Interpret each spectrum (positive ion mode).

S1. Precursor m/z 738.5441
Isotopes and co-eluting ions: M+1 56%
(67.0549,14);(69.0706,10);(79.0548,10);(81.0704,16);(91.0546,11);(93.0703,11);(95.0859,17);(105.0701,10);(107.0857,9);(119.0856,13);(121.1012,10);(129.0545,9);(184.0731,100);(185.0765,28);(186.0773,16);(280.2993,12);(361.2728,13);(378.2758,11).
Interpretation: ether phosphatidylcholine; PC O-34:5; C42H76NO7P; [M+H]+. RT = 18.4 min Energy setting: 30.
Peak formulas, by exact mass: 378.2758: C23H38O4+•; 280.2993: C19H38N+; 184.0731: C5H15NO4P+; 129.0545: C6H9O3+; 121.1012: C9H13+; 119.0856: C9H11+; 107.0857: C8H11+; 105.0701: C8H9+; 95.0859: C7H11+; 93.0703: C7H9+; 91.0546: C7H7+; 81.0704: C6H9+; 79.0548: C6H7+; 69.0706: C5H9+; 67.0549: C5H7+

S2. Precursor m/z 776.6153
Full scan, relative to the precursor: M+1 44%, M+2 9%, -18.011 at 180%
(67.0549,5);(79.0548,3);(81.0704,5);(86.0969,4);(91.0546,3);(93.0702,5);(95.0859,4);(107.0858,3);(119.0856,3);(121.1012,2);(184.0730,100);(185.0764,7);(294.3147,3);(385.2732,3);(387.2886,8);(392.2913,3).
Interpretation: Level 3: PC 35:0 | C43H86NO8P | [M+H]+. Only the total of carbons and double bonds is known. RT = 18.6 min Energy setting: 30.
Peak formulas, by exact mass: 184.0730: C5H15NO4P+; 93.0702: C7H9+; 86.0969: C5H12N+; 81.0704: C6H9+; 67.0549: C5H7+

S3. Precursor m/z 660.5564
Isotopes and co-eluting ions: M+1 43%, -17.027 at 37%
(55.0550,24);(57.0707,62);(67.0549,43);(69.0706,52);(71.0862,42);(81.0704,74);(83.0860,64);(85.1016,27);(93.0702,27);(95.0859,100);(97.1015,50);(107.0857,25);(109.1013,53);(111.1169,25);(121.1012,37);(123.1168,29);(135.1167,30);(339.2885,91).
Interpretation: Ion C41H74NO5+, likely [M+NH4]+ of C41H70O5; structure open. Class: Glycerolipids. RT = 18.6 min Energy setting: 30.
Peak formulas, by exact mass: 135.1167: C10H15+; 121.1012: C9H13+; 111.1169: C8H15+; 109.1013: C8H13+; 107.0857: C8H11+; 97.1015: C7H13+; 95.0859: C7H11+; 93.0702: C7H9+; 85.1016: C6H13+; 83.0860: C6H11+; 81.0704: C6H9+; 71.0862: C5H11+; 69.0706: C5H9+; 67.0549: C5H7+; 57.0707: C4H9+; 55.0550: C4H7+

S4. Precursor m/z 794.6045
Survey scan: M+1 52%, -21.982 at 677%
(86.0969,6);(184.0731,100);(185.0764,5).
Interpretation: Ion C46H85NO7P+, likely [M+H]+ of C46H84NO7P; structure open. RT = 18.5 min Energy setting: 30.
Peak formulas, by exact mass: 184.0731: C5H15NO4P+; 86.0969: C5H12N+

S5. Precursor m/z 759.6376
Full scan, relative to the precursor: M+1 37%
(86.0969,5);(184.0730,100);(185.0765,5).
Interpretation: sphingomyelin; SM 38:1;O2; C43H87N2O6P; [M+H]+. RT = 18.6 min Energy setting: 30.
Peak formulas, by exact mass: 184.0730: C5H15NO4P+; 86.0969: C5H12N+

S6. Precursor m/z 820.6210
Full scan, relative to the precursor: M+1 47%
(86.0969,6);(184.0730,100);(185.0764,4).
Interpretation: Level 3: PC O-40:6 | C48H86NO7P | [M+H]+. RT = 18.5 min Energy setting: 30.
Peak formulas, by exact mass: 184.0730: C5H15NO4P+; 86.0969: C5H12N+

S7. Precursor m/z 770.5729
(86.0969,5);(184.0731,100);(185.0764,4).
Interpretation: Ion C43H81NO8P+, likely [M+H]+ of C43H80NO8P; structure open. Class: Glycerophospholipids. RT = 18.5 min Energy setting: 30.
Peak formulas, by exact mass: 184.0731: C5H15NO4P+; 86.0969: C5H12N+

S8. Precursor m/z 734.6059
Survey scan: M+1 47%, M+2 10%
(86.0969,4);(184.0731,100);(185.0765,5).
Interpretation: [M+H]+ of PC O-33:0, C41H84NO7P (rule-based lipid annotation). RT = 18.5 min Energy setting: 30.
Peak formulas, by exact mass: 184.0731: C5H15NO4P+; 86.0969: C5H12N+

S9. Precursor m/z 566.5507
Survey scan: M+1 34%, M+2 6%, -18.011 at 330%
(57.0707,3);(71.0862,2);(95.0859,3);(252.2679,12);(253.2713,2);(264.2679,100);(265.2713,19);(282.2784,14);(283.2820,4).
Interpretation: Level 3: Cer 18:1;O2/18:0 | C36H71NO3 | [M+H]+. RT = 18.6 min Energy setting: 30.

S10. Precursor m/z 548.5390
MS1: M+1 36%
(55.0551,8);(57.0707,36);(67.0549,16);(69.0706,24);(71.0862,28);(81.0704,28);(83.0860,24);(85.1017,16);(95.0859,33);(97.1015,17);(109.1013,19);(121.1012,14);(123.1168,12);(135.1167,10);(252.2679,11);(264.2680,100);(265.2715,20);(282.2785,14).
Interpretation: ceramide; Cer 18:1;O2/18:0; C36H71NO3; [M+H-H2O]+. RT = 18.5 min Energy setting: 30.
Peak formulas, by exact mass: 135.1167: C10H15+; 121.1012: C9H13+; 109.1013: C8H13+; 97.1015: C7H13+; 95.0859: C7H11+; 85.1017: C6H13+; 83.0860: C6H11+; 81.0704: C6H9+; 71.0862: C5H11+; 69.0706: C5H9+; 67.0549: C5H7+; 57.0707: C4H9+; 55.0551: C4H7+

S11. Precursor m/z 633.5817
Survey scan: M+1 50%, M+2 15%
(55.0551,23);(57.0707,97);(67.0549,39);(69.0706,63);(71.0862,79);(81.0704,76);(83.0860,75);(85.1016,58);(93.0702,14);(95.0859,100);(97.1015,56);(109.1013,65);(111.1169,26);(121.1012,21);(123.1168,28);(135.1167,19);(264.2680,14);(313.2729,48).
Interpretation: Tentative composition C41H77O4+. RT = 18.6 min Energy setting: 30.
Peak formulas, by exact mass: 135.1167: C10H15+; 121.1012: C9H13+; 111.1169: C8H15+; 109.1013: C8H13+; 97.1015: C7H13+; 95.0859: C7H11+; 93.0702: C7H9+; 85.1016: C6H13+; 83.0860: C6H11+; 81.0704: C6H9+; 71.0862: C5H11+; 69.0706: C5H9+; 67.0549: C5H7+; 57.0707: C4H9+; 55.0551: C4H7+

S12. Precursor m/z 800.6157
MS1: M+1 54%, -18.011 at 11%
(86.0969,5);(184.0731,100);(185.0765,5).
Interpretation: Composition C45H87NO8P+; not identified further. RT = 18.4 min Energy setting: 30.
Peak formulas, by exact mass: 184.0731: C5H15NO4P+; 86.0969: C5H12N+

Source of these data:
Organism or sample type: Cricetulus griseus
Acquired on: Thermo Q Exactive Orbitrap
Study design: Lipidomics of Golgi membrane from Chinese hamster ovary cells to detect short acyl chain phosphatidylcholines. The finding suggests how short phosphatidic acid and diacylglycerol could be generated for COPI vesicle fission. Only one run is present, so there is no comparison.
Extract: acidified chloroform/methanol (1:2)
Material: Golgi membrane from CHO cells
Sample: Golgi membrane sample; chromatography: Reversed phase; ACQUITY BEH C8 column (2.1 × 100 mm, 1.7 µm)
Data set: Analysis of short chain phosphatidylcholine (PC) on the Golgi membrane
Accession: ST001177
